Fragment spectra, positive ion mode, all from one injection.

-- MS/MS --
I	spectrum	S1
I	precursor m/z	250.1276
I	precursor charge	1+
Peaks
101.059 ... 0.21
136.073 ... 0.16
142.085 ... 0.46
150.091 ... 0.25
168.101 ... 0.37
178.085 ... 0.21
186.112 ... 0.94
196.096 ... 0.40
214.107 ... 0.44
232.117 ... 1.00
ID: C10H20NO6+; most likely C10H19NO6 as [M+H]+. No structure assigned. Confidence 0.98. RT = 16 s.
Structure candidates for C10H19NO6 [M+H]+, most likely first: O=C(O)CCCCNCC(=O)C(O)C(O)CO (in silico): 6%; O=C(O)CCCCNCC1(O)OCC(O)C1O: 5%; none of these: 89%
Peaks: 232.117 C10H18NO5+ (loss of H2O); 214.107 C10H16NO4+ (loss of 2 H2O); 196.096 C10H14NO3+ (loss of 3 H2O); 186.112 C9H16NO3+ (loss of CH2O2 + H2O); 178.085 C10H12NO2+ (loss of H8O4); 168.101 C9H14NO2+ (loss of CH6O4); 150.091 C9H12NO+ (loss of CH8O5); 142.085 C7H12NO2+ (loss of C3H8O4); 136.073 C8H10NO+ (loss of C2H10O5); 101.059 C5H9O2+ (loss of C5H11NO4)

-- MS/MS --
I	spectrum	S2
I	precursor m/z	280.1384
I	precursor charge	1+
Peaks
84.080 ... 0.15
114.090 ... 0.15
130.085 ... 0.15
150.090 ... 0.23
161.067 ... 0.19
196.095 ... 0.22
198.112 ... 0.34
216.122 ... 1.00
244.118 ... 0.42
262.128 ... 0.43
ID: C11H22NO7+; most likely C11H21NO7 as [M+H]+. No structure assigned. Class: Carboxylic acids and derivatives. Confidence 0.98. RT = 18 s.
Structure candidates for C11H21NO7 [M+H]+, most likely first: CC(C)C(NCC(=O)C(O)C(O)C(O)CO)C(=O)O: 22%; N-(1-Deoxy-1-fructosyl)valine, CC(C)C(NCC1(O)OC(CO)C(O)C1O)C(=O)O: 20%; N-(1-deoxy-fructopyranos-1-yl)-valine betaine, CC(C)C(NCC1(O)OCC(O)C(O)C1O)C(=O)O: 19%; CC(C)C(NC(C=O)C(O)C(O)C(O)CO)C(=O)O: 8%; none of these: 31%
Peaks: 262.128 C11H20NO6+ (loss of H2O); 244.118 C11H18NO5+ (loss of 2 H2O); 216.122 C10H18NO4+ (loss of CH2O2 + H2O); 198.112 C10H16NO3+ (loss of CH6O4); 196.095 C10H14NO3+ (loss of CH8O4); 150.090 C9H12NO+ (loss of C2H10O6); 130.085 C6H12NO2+ (loss of C5H10O5); 114.090 C6H12NO+ (loss of C5H10O6); 84.080 C5H10N+ (loss of C6H12O7)

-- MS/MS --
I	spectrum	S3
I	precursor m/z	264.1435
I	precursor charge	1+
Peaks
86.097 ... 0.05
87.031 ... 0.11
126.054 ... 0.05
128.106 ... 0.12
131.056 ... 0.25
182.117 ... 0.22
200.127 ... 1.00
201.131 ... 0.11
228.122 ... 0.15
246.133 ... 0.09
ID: C11H22NO6+; most likely C11H21NO6 as [M+H]+. No structure assigned. Class: Carboxylic acids and derivatives. Confidence 0.99. RT = 24 s.
Structure candidates for C11H21NO6 [M+H]+, most likely first: CC(C)CC(NCC(=O)C(O)C(O)CO)C(=O)O: 19%; CC(C)CC(NCC1(O)OCC(O)C1O)C(=O)O (in silico): 16%; none of these: 65%
Peaks: 246.133 C11H20NO5+ (loss of H2O); 228.122 C11H18NO4+ (loss of 2 H2O); 200.127 C10H18NO3+ (loss of CH2O2 + H2O); 182.117 C10H16NO2+ (loss of CH6O4); 128.106 C7H14NO+ (loss of C4H8O5); 126.054 C6H8NO2+ (loss of C5H14O4); 86.097 C5H12N+ (loss of C6H10O6)

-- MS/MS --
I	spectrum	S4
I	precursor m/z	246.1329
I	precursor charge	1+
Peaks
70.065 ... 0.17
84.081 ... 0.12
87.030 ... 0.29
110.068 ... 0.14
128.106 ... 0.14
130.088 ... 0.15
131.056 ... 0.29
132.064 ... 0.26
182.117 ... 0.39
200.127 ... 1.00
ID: The ion is C11H20NO5+. Confidence 0.99. RT = 25 s.
Peaks: 200.127 C10H18NO3+ (loss of CH2O2); 182.117 C10H16NO2+ (loss of CH2O2 + H2O); 132.064 C5H10NO3+ (loss of C6H10O2); 128.106 C7H14NO+ (loss of C4H6O4); 84.081 C5H10N+ (loss of C6H10O5); 70.065 C4H8N+ (loss of C7H12O5)

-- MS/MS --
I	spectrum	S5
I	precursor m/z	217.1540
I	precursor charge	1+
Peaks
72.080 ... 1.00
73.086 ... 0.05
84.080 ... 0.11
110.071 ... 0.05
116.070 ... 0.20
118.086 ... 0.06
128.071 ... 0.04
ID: C10H21N2O3+; most likely C10H20N2O3 as [M+H]+. No structure assigned. Class: Carboxylic acids and derivatives. Confidence 0.96. RT = 27 s.
Structure candidates for C10H20N2O3 [M+H]+, most likely first: Valylvaline, CC(C)C(N)C(=O)NC(C(=O)O)C(C)C: 16%; none of these: 84%
Peaks: 128.071 C6H10NO2+ (loss of C4H11NO); 118.086 C5H12NO2+ (loss of C5H9NO); 116.070 C5H10NO2+ (loss of C5H11NO); 84.080 C5H10N+ (loss of C5H11NO3); 72.080 C4H10N+ (loss of C6H11NO3)

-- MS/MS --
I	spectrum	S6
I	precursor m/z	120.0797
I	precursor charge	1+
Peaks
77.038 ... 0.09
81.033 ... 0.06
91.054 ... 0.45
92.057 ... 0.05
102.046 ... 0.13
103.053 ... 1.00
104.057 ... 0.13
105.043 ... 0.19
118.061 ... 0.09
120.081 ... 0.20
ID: The ion is C8H10N+. Confidence 1.00. RT = 31 s.
Peaks: 120.081 precursor; 103.053 C8H7+ (loss of NH3); 91.054 C7H7+ (loss of CH3N); 77.038 C6H5+ (loss of C2H5N)

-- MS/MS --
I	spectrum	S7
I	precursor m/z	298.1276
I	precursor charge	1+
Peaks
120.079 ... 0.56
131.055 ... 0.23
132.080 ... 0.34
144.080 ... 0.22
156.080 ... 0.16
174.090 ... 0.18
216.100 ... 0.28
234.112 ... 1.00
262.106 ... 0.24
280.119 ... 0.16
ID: C14H20NO6+; most likely C14H19NO6 as [M+H]+. No structure assigned. Class: Carboxylic acids and derivatives. Confidence 0.98. RT = 32 s.
Structure candidates for C14H19NO6 [M+H]+, most likely first: O=C(O)C(Cc1ccccc1)NCC1(O)OCC(O)C1O: 28%; O=CC(NC(Cc1ccccc1)C(=O)O)C(O)C(O)CO (in silico): 5%; O=C(O)C(Cc1ccccc1)N=CC(O)C(O)C(O)CO (in silico): 3%; none of these: 64%
Peaks: 262.106 C14H16NO4+ (loss of 2 H2O); 234.112 C13H16NO3+ (loss of CH2O2 + H2O); 216.100 C13H14NO2+ (loss of CH6O4); 174.090 C11H12NO+ (loss of C3H8O5); 156.080 C11H10N+ (loss of C3H10O6); 144.080 C10H10N+ (loss of C4H10O6); 132.080 C9H10N+ (loss of C5H10O6); 120.079 C8H10N+ (loss of C6H10O6)

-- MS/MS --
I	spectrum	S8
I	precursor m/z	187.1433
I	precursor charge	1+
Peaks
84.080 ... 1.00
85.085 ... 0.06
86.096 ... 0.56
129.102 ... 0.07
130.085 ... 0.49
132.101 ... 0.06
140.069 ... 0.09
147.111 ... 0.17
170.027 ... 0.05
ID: The ion is C9H19N2O2+. Confidence 0.99. RT = 33 s.
Peaks: 147.111 C6H15N2O2+ (loss of C3H4); 132.101 C6H14NO2+ (loss of C3H5N); 130.085 C6H12NO2+ (loss of C3H7N); 129.102 C6H13N2O+ (loss of C3H6O); 86.096 C5H12N+ (loss of C4H7NO2); 84.080 C5H10N+ (loss of C4H9NO2)

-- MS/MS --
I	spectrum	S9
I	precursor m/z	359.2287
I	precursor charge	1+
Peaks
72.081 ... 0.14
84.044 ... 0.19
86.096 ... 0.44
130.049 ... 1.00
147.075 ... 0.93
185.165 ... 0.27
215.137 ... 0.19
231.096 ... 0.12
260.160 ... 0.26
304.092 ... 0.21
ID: C16H31N4O5+; most likely C16H30N4O5 as [M+H]+. No structure assigned. Confidence 0.94. RT = 36 s.
Structure candidates for C16H30N4O5 [M+H]+, most likely first: Val-Leu-Gln, CC(C)CC(NC(=O)C(N)C(C)C)C(=O)NC(CCC(N)=O)C(=O)O: 30%; Val-Ile-Gln, CCC(C)C(NC(=O)C(N)C(C)C)C(=O)NC(CCC(N)=O)C(=O)O: 11%; none of these: 59%
Peaks: 260.160 C11H22N3O4+ (loss of C5H9NO); 231.096 C9H15N2O5+ (loss of C7H16N2); 215.137 C10H19N2O3+ (loss of C6H12N2O2); 185.165 C10H21N2O+ (loss of C6H10N2O4); 147.075 C5H11N2O3+; 130.049 C5H8NO3+; 86.096 C5H12N+; 84.044 C4H6NO+; 72.081 C4H10N+

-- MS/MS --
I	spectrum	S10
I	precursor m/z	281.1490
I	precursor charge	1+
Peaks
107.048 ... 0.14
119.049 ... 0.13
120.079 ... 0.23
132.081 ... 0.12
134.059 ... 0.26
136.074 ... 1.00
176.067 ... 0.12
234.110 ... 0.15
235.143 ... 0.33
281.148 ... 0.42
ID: C14H21N2O4+; most likely C14H20N2O4 as [M+H]+. No structure assigned. Confidence 0.77. RT = 37 s.
Structure candidates for C14H20N2O4 [M+H]+, most likely first: CCCNCC(=O)NC(Cc1ccc(O)cc1)C(=O)O: 11%; CC(C)NCC(=O)NC(Cc1ccc(O)cc1)C(=O)O: 8%; 2-(5-aminopentanoylamino)-3-(4-hydroxyphenyl)propanoic acid, NCCCCC(=O)NC(Cc1ccc(O)cc1)C(=O)O: 7%; none of these: 74%
Peaks: 281.148 precursor; 235.143 C13H19N2O2+ (loss of CH2O2); 234.110 C13H16NO3+ (loss of CH5NO); 136.074 C8H10NO+ (loss of C6H11NO3); 134.059 C8H8NO+ (loss of C6H13NO3); 132.081 C9H10N+ (loss of C5H11NO4); 120.079 C8H10N+ (loss of C6H11NO4); 119.049 C8H7O+ (loss of C6H14N2O3); 107.048 C7H7O+ (loss of C7H14N2O3)

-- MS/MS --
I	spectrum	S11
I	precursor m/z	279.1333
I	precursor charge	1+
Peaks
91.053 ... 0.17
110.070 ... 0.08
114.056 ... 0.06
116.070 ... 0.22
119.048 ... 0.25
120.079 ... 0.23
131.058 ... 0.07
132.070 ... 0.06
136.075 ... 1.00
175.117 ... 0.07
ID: [M+H]+ of C14H18N2O4. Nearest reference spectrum tyrosyl-proline, NC(Cc1ccc(O)cc1)C(=O)N1CCCC1C(=O)O; the fit is partial, so an isomer is as likely. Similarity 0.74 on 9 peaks. RT = 41 s.
Peaks: 136.075 C8H10NO+ (loss of C6H9NO3); 120.079 C8H10N+ (loss of C6H9NO4); 119.048 C8H7O+ (loss of C6H12N2O3); 116.070 C5H10NO2+ (loss of C9H9NO2); 91.053 C7H7+ (loss of C7H12N2O4)

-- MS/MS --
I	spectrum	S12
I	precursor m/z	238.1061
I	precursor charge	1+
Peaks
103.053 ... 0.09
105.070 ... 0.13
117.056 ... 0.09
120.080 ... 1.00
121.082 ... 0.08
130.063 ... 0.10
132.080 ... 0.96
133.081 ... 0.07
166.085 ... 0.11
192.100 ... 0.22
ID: C12H16NO4+; most likely C12H15NO4 as [M+H]+. No structure assigned. Class: Carboxylic acids and derivatives. Confidence 0.99. RT = 56 s.
Structure candidates for C12H15NO4 [M+H]+, most likely first: 2-[(2-methoxyacetyl)amino]-3-phenylpropanoic acid, COCC(=O)NC(Cc1ccccc1)C(=O)O: 13%; N-lactoyl-phenylalanine, CC(O)C(=O)NC(Cc1ccccc1)C(=O)O: 6%; none of these: 81%
Peaks: 192.100 C11H14NO2+ (loss of CH2O2); 166.085 C9H12NO2+ (loss of C3H4O2); 132.080 C9H10N+ (loss of C3H6O4); 130.063 C9H8N+ (loss of C3H8O4); 120.080 C8H10N+ (loss of C4H6O4); 105.070 C8H9+ (loss of C4H7NO4); 103.053 C8H7+ (loss of C4H9NO4)

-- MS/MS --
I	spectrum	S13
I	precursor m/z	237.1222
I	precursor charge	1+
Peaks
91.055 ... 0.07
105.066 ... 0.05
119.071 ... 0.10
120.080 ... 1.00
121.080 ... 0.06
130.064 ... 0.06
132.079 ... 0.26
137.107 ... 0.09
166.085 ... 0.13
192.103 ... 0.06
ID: C12H17N2O3+; most likely C12H16N2O3 as [M+H]+. No structure assigned. Confidence 0.96. RT = 57 s.
Peaks: 166.085 C9H12NO2+ (loss of C3H5NO); 137.107 C8H13N2+ (loss of C4H4O3); 132.079 C9H10N+ (loss of C3H7NO3); 130.064 C9H8N+ (loss of C3H9NO3); 120.080 C8H10N+ (loss of C4H7NO3); 105.066 C3H9N2O2+ (loss of C9H8O); 91.055 C7H7+ (loss of C5H10N2O3)

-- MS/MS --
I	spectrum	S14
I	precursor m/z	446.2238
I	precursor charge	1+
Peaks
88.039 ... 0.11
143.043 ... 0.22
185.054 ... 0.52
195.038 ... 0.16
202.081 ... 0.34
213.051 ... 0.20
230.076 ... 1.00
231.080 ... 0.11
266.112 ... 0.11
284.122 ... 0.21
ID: C18H32N5O8+; most likely C18H31N5O8 as [M+H]+. No structure assigned. Class: Polypeptides. Confidence 0.93. RT = 61 s.
Structure candidates for C18H31N5O8 [M+H]+, most likely first: CC(C)C(NC(=O)C(NC(=O)C(CC(N)=O)NC(=O)C(N)CC(=O)O)C(C)C)C(=O)O (in silico): 18%; none of these: 82%
Peaks: 284.122 C12H18N3O5+ (loss of C6H14N2O3); 266.112 C12H16N3O4+ (loss of C6H16N2O4); 230.076 C8H12N3O5+; 202.081 C7H12N3O4+; 195.038 C8H7N2O4+; 185.054 C7H9N2O4+; 143.043 C5H7N2O3+; 88.039 C3H6NO2+

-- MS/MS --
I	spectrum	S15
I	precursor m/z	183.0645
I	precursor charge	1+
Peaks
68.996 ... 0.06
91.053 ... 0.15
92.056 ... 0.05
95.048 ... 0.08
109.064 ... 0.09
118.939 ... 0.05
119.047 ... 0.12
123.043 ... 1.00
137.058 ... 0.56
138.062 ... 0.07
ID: C9H11O4+; most likely C9H10O4 as [M+H]+. No structure assigned. Confidence 0.99. RT = 70 s.
Structure candidates for C9H10O4 [M+H]+, most likely first: 3,5-Dihydroxyphenylpropionoic acid, O=C(O)CCc1cc(O)cc(O)c1: 29%; O=C(O)CCC1=CC(=O)C(O)C=C1 (in silico): 3%; Hydroxyphenyllactic acid, O=C(O)C(O)Cc1ccc(O)cc1: 3%; none of these: 65%
Peaks: 137.058 C8H9O2+ (loss of CH2O2); 123.043 C7H7O2+ (loss of C2H4O2); 119.047 C8H7O+ (loss of CH2O2 + H2O); 109.064 C7H9O+ (loss of C2H2O3); 95.048 C6H7O+ (loss of C3H4O3); 91.053 C7H7+ (loss of C2H4O4); 68.996 C3HO2+ (loss of C6H10O2)

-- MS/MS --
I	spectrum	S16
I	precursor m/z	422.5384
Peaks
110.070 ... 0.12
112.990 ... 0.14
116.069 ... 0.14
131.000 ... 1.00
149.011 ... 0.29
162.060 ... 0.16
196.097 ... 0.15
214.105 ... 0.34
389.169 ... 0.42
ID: No annotation. RT = 72 s

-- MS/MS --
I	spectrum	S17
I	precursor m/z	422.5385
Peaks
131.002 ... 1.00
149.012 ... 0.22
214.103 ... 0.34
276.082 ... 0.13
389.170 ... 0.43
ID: No confident match or formula. RT = 74 s

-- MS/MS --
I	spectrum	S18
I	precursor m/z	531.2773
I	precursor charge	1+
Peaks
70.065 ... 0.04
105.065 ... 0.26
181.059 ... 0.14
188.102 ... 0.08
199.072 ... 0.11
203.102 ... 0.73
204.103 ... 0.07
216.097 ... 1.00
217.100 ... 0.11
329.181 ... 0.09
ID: C22H39N6O9+; most likely C22H38N6O9 as [M+H]+. No structure assigned. Class: Polypeptides. Confidence 0.98. RT = 76 s.
Peaks: 216.097 C8H14N3O4+; 199.072 C9H7N6+; 188.102 C7H14N3O3+; 181.059 C8H9N2O3+; 105.065 C3H9N2O2+; 70.065 C4H8N+

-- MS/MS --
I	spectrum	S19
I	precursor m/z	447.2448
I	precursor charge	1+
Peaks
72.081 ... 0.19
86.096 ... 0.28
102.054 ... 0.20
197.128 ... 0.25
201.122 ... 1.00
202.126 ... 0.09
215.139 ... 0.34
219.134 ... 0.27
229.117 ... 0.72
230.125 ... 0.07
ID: C19H35N4O8+; most likely C19H34N4O8 as [M+H]+. No structure assigned. Class: Polypeptides. Confidence 0.98. RT = 79 s.
Structure candidates for C19H34N4O8 [M+H]+, most likely first: CC(C)CC(NC(=O)C(CCC(=O)O)NC(=O)C(N)C(C)C)C(=O)NC(CO)C(=O)O (in silico): 12%; CCC(C)C(NC(=O)C(CCC(=O)O)NC(=O)C(N)C(C)C)C(=O)NC(CO)C(=O)O (in silico): 5%; none of these: 83%
Peaks: 229.117 C10H17N2O4+; 219.134 C9H19N2O4+; 215.139 C10H19N2O3+; 201.122 C9H17N2O3+; 197.128 C10H17N2O2+; 102.054 C4H8NO2+; 86.096 C5H12N+; 72.081 C4H10N+

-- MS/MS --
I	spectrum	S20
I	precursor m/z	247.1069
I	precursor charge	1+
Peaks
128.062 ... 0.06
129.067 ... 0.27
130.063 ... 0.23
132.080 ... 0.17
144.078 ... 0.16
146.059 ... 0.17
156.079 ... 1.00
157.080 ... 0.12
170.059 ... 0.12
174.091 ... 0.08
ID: C13H15N2O3+; most likely C13H14N2O3 as [M+H]+. No structure assigned. Confidence 0.99. RT = 84 s.
Structure candidates for C13H14N2O3 [M+H]+, most likely first: O=C(O)C1Cc2c([nH]c3ccccc23)C(CO)N1: 38%; 3-(2-acetyl-1H-indol-3-yl)-2-aminopropanoic acid, CC(=O)c1[nH]c2ccccc2c1CC(N)C(=O)O: 4%; 3-(3-acetylindol-3-yl)-2-aminopropanoic acid, CC(=O)C1(CC(N)C(=O)O)C=Nc2ccccc21: 3%; none of these: 55%
Peaks: 174.091 C11H12NO+ (loss of C2H3NO2); 170.059 C11H8NO+ (loss of C2H7NO2); 156.079 C11H10N+ (loss of C2H5NO3); 146.059 C9H8NO+ (loss of C4H7NO2); 132.080 C9H10N+ (loss of C4H5NO3); 130.063 C9H8N+ (loss of C4H7NO3); 129.067 C10H9+ (loss of C3H6N2O3)

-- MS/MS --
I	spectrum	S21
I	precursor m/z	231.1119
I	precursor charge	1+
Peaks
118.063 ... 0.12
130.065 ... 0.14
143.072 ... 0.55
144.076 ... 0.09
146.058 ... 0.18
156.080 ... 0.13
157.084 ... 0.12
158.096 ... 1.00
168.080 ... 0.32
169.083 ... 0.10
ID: [M+H]+, C13H14N2O2, CC1NC(C(=O)O)Cc2c1[nH]c1ccccc21, Tetrahydroharman-3-carboxylic acid [level 2]. RT = 111 s.
Peaks: 168.080 C12H10N+ (loss of CH5NO2); 158.096 C11H12N+ (loss of C2H3NO2); 156.080 C11H10N+ (loss of C2H5NO2); 146.058 C9H8NO+ (loss of C4H7NO); 130.065 C9H8N+ indolylmethyl (quinolinium); 118.063 C8H8N+ (loss of C5H7NO2)

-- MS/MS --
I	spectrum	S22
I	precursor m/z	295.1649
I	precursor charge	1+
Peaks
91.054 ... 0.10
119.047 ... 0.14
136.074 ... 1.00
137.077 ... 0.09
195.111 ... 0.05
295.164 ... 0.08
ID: H-Tyr-Leu-OH, C15H22N2O4, [M+H]+, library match (level 2). SMILES CC(C)CC(NC(=O)C(N)Cc1ccc(O)cc1)C(=O)O Ambiguous: H-Tyr-Ile-OH (CCC(C)C(NC(=O)C(N)Cc1ccc(O)cc1)C(=O)O) fits too. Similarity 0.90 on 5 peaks. RT = 121 s.
Peaks: 295.164 precursor; 136.074 C8H10NO+ (loss of C7H13NO3); 119.047 C8H7O+ (loss of C7H16N2O3); 91.054 C7H7+

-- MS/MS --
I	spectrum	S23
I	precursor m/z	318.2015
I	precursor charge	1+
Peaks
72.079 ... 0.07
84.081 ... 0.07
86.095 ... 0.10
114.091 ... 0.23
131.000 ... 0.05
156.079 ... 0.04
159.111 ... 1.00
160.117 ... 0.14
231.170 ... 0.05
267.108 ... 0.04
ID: C14H28N3O5+; most likely C14H27N3O5 as [M+H]+. No structure assigned. Class: Carboxylic acids and derivatives. Confidence 0.97. RT = 128 s.
Structure candidates for C14H27N3O5 [M+H]+, most likely first: Ser-Val-Leu, CC(C)CC(NC(=O)C(NC(=O)C(N)CO)C(C)C)C(=O)O: 14%; Ser-Val-Ile, CCC(C)C(NC(=O)C(NC(=O)C(N)CO)C(C)C)C(=O)O: 7%; none of these: 79%
Peaks: 231.170 C11H23N2O3+ (loss of C3H5NO2); 159.111 C7H15N2O2+ (loss of C7H13NO3); 114.091 C6H12NO+; 86.095 C5H12N+; 84.081 C5H10N+; 72.079 C4H10N+

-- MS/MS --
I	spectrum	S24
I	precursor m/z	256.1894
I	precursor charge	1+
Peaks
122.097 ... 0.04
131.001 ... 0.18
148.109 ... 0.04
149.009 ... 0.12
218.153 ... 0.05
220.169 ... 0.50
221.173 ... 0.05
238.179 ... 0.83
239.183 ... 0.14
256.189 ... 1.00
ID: C14H26NO3+; most likely C14H25NO3 as [M+H]+. No structure assigned. Confidence 0.85. RT = 139 s.
Peaks: 256.189 precursor; 238.179 C14H24NO2+ (loss of H2O); 220.169 C14H22NO+ (loss of 2 H2O); 122.097 C8H12N+ (loss of C6H14O3)

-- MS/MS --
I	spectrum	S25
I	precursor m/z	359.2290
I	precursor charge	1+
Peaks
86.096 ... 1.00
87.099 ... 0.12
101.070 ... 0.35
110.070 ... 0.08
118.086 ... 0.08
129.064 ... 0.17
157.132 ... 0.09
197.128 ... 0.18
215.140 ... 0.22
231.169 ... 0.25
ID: C16H31N4O5+; most likely C16H30N4O5 as [M+H]+. No structure assigned. Confidence 0.95. RT = 143 s.
Structure candidates for C16H30N4O5 [M+H]+, most likely first: Gln-Leu-Val, CC(C)CC(NC(=O)C(N)CCC(N)=O)C(=O)NC(C(=O)O)C(C)C: 4%; CC(C)CC(NC(=O)C(C)NC(=O)CN)C(=O)NC(C(=O)O)C(C)C (in silico): 4%; Gln-Ile-Val, CCC(C)C(NC(=O)C(N)CCC(N)=O)C(=O)NC(C(=O)O)C(C)C: 4%; none of these: 88%
Peaks: 231.169 C11H23N2O3+ (loss of C5H8N2O2); 197.128 C10H17N2O2+ (loss of C6H14N2O3); 157.132 C8H17N2O+; 129.064 C5H9N2O2+; 118.086 C5H12NO2+; 110.070 C5H8N3+; 101.070 C4H9N2O+; 86.096 C5H12N+

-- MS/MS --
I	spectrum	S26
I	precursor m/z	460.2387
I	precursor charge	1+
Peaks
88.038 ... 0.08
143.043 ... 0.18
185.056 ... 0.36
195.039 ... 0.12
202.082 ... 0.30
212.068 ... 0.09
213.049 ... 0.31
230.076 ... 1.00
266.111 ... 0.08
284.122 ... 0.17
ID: C19H34N5O8+; most likely C19H33N5O8 as [M+H]+. No structure assigned. Confidence 0.97. RT = 143 s.
Peaks: 284.122 C12H18N3O5+ (loss of C7H16N2O3); 266.111 C12H16N3O4+ (loss of C7H18N2O4); 230.076 C8H12N3O5+; 213.049 C8H9N2O5+; 212.068 C13H10NO2+; 195.039 C8H7N2O4+; 185.056 C7H9N2O4+; 88.038 C3H6NO2+

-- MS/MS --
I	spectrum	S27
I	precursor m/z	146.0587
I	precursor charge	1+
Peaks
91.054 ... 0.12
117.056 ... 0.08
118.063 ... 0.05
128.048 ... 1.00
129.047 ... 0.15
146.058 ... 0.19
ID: The ion is C9H8NO+. Class: Isoquinolines and derivatives. Possibly formed in the source. Confidence 1.00. RT = 154 s.
Peaks: 146.058 precursor; 128.048 C9H6N+ (loss of H2O); 118.063 C8H8N+ (loss of CO); 91.054 C7H7+ (loss of C2HNO)

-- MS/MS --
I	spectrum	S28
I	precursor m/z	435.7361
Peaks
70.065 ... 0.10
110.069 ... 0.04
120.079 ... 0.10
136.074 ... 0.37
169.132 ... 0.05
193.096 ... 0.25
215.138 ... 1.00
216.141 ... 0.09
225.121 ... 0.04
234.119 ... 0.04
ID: No confident match or formula. RT = 157 s

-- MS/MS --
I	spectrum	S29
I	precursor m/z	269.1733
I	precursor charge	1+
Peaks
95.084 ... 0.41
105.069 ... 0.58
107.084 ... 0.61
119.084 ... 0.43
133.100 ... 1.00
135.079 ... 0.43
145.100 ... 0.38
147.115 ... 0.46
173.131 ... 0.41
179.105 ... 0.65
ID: Level 3: related to the [M+H]+ ion of artemisinin, CC1CCC2C(C)C(=O)OC3OC4(C)CCC1C32OO4, with +H2 -O (-13.9793 Da). Ion C15H25O4+, neutral C15H24O4. Likely change: a carbonyl reduced to CH2. The formula is firmer than the structure. RT = 158 s.
Peaks: 179.105 C11H15O2+ (loss of C4H10O2); 173.131 C13H17+ (loss of C2H8O4); 147.115 C11H15+ (loss of C4H10O4); 145.100 C11H13+ (loss of C4H12O4); 135.079 C9H11O+ (loss of C6H14O3); 133.100 C10H13+ (loss of C5H12O4); 119.084 C9H11+ (loss of C6H14O4); 107.084 C8H11+ (loss of C7H14O4); 105.069 C8H9+ (loss of C7H16O4); 95.084 C7H11+ (loss of C8H14O4)

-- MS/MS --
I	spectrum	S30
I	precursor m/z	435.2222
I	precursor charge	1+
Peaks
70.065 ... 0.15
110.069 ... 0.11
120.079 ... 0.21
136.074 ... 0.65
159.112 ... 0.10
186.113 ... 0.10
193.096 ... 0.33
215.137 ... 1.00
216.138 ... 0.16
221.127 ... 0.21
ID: C21H31N4O6+; most likely C21H30N4O6 as [M+H]+. No structure assigned. Confidence 0.93. RT = 160 s.
Structure candidates for C21H30N4O6 [M+H]+, most likely first: CC(C)C(NC(=O)C1CCCN1C(=O)C(Cc1ccc(O)cc1)NC(=O)CN)C(=O)O (in silico): 14%; CC(C)C(NC(=O)C1CCCN1C(=O)CNC(=O)C(N)Cc1ccc(O)cc1)C(=O)O (in silico): 7%; none of these: 79%
Peaks: 221.127 C12H17N2O2+; 215.137 C10H19N2O3+; 193.096 C10H13N2O2+; 159.112 C7H15N2O2+; 136.074 C8H10NO+; 120.079 C8H10N+; 110.069 C5H8N3+; 70.065 C4H8N+

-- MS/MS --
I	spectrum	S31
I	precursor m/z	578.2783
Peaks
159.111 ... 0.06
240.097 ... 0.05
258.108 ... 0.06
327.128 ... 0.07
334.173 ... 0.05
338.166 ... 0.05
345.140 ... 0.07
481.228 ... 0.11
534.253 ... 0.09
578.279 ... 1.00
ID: No confident match or formula. RT = 160 s

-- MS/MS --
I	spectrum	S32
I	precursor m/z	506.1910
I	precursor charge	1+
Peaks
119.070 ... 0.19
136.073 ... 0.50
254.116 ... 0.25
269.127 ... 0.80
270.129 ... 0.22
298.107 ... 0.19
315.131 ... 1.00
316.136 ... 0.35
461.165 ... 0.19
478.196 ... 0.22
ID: C27H28N3O7+; most likely C27H27N3O7 as [M+H]+. No structure assigned. Confidence 0.97. RT = 162 s.
Structure candidates for C27H27N3O7 [M+H]+, most likely first: NC1Cc2ccc(O)c(c2)Oc2ccc(cc2)CC(C(=O)O)NC(=O)C(Cc2ccc(O)cc2)NC1=O (in silico): 14%; NC1Cc2ccc(cc2)Oc2cc(ccc2O)CC(C(=O)O)N=C(O)C(Cc2ccc(O)cc2)N=C1O (in silico): 3%; none of these: 83%
Peaks: 478.196 C26H28N3O6+ (loss of CO); 461.165 C26H25N2O6+ (loss of CH3NO); 315.131 C17H19N2O4+ (loss of C10H9NO3); 269.127 C16H17N2O2+; 254.116 C16H16NO2+; 136.073 C8H10NO+; 119.070 C5H11O3+

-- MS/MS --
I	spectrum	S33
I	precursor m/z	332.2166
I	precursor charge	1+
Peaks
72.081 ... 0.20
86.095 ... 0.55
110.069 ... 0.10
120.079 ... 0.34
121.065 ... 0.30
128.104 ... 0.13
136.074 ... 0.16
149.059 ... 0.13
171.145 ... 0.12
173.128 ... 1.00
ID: C15H30N3O5+; most likely C15H29N3O5 as [M+H]+. No structure assigned. Class: Carboxylic acids and derivatives. Confidence 0.90. RT = 171 s.
Structure candidates for C15H29N3O5 [M+H]+, most likely first: Ser-Leu-Leu, CC(C)CC(NC(=O)C(CC(C)C)NC(=O)C(N)CO)C(=O)O: 8%; Ser-Leu-Ile, CCC(C)C(NC(=O)C(CC(C)C)NC(=O)C(N)CO)C(=O)O: 5%; Ser-Ile-Ile, CCC(C)C(NC(=O)C(NC(=O)C(N)CO)C(C)CC)C(=O)O: 5%; Ser-Ile-Leu, CCC(C)C(NC(=O)C(N)CO)C(=O)NC(CC(C)C)C(=O)O: 4%; none of these: 78%
Peaks: 173.128 C8H17N2O2+ (loss of C7H13NO3); 149.059 C9H9O2+ (loss of C6H21N3O3); 136.074 C8H10NO+ (loss of C7H20N2O4); 121.065 C8H9O+; 120.079 C8H10N+; 86.095 C5H12N+; 72.081 C4H10N+

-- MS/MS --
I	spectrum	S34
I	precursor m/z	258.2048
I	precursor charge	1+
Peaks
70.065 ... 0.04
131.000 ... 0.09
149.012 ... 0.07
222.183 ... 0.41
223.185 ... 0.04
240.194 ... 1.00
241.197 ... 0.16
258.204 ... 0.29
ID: C14H28NO3+; most likely C14H27NO3 as [M+H]+. No structure assigned. Confidence 0.93. RT = 176 s.
Structure candidates for C14H27NO3 [M+H]+, most likely first: CC1NC(CCCCCCCC(=O)O)CCC1O: 21%; none of these: 79%
Peaks: 258.204 precursor; 240.194 C14H26NO2+ (loss of H2O); 222.183 C14H24NO+ (loss of 2 H2O); 70.065 C4H8N+ (loss of C10H20O3)

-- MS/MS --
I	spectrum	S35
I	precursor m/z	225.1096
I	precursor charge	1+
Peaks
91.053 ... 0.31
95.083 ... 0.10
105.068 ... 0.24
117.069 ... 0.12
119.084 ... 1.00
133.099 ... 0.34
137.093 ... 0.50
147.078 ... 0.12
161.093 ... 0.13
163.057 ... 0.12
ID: The ion is C12H17O4+. Confidence 1.00. RT = 180 s.
Peaks: 161.093 C11H13O+ (loss of CH2O2 + H2O); 147.078 C10H11O+ (loss of C2H6O3); 133.099 C10H13+ (loss of C2H4O4); 119.084 C9H11+ (loss of C3H6O4); 117.069 C9H9+ (loss of C3H8O4); 105.068 C8H9+ (loss of C4H8O4); 95.083 C7H11+ (loss of C5H6O4); 91.053 C7H7+ (loss of C5H10O4)

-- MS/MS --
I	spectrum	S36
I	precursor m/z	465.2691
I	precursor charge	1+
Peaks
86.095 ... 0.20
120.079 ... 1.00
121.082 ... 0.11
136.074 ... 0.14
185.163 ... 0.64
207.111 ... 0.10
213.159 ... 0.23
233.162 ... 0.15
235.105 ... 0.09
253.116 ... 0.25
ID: C23H37N4O6+; most likely C23H36N4O6 as [M+H]+. No structure assigned. Class: Polypeptides. Confidence 0.97. RT = 191 s.
Structure candidates for C23H36N4O6 [M+H]+, most likely first: CC(C)CC(NC(=O)C(N)C(C)C)C(=O)NC(Cc1ccccc1)C(=O)NC(CO)C(=O)O (in silico): 13%; CCC(C)C(NC(=O)C(N)C(C)C)C(=O)NC(Cc1ccccc1)C(=O)NC(CO)C(=O)O (in silico): 5%; none of these: 82%
Peaks: 253.116 C12H17N2O4+; 235.105 C12H15N2O3+; 233.162 C14H21N2O+; 213.159 C11H21N2O2+; 207.111 C11H15N2O2+; 185.163 C10H21N2O+; 136.074 C8H10NO+; 120.079 C8H10N+; 86.095 C5H12N+

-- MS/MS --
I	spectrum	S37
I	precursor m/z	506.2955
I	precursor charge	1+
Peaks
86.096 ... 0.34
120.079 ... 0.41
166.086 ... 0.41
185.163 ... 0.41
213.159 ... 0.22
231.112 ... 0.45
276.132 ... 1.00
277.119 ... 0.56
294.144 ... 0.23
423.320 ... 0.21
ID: C25H40N5O6+; most likely C25H39N5O6 as [M+H]+. No structure assigned. Class: Polypeptides. Confidence 0.95. RT = 195 s.
Structure candidates for C25H39N5O6 [M+H]+, most likely first: CCC(C)C(N)C(=O)NC(C(=O)NC(CCC(N)=O)C(=O)NC(Cc1ccccc1)C(=O)O)C(C)C (in silico): 8%; CC(C)CC(N)C(=O)NC(C(=O)NC(CCC(N)=O)C(=O)NC(Cc1ccccc1)C(=O)O)C(C)C (in silico): 6%; none of these: 86%
Peaks: 277.119 C19H17O2+; 276.132 C14H18N3O3+; 231.112 C13H15N2O2+; 213.159 C11H21N2O2+; 185.163 C10H21N2O+; 166.086 C9H12NO2+; 120.079 C8H10N+; 86.096 C5H12N+

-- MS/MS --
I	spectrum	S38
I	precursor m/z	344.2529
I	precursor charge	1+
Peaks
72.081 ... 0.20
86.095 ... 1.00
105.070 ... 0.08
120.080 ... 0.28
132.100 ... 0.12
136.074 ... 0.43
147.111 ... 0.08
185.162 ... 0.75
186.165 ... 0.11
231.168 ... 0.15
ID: C17H34N3O4+; most likely C17H33N3O4 as [M+H]+. No structure assigned. Confidence 0.95. RT = 197 s.
Peaks: 231.168 C11H23N2O3+ (loss of C6H11NO); 185.162 C10H21N2O+ (loss of C7H13NO3); 147.111 C6H15N2O2+ (loss of C11H19NO2); 136.074 C8H10NO+; 132.100 C6H14NO2+; 120.080 C8H10N+; 105.070 C8H9+; 86.095 C5H12N+; 72.081 C4H10N+

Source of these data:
Organism: Mus musculus
Mass spectrometer: maXis
Study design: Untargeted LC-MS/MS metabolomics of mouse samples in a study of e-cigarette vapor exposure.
Extract: methanol
Method: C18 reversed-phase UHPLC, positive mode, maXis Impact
Study: SEED - - E-cig
Keywords: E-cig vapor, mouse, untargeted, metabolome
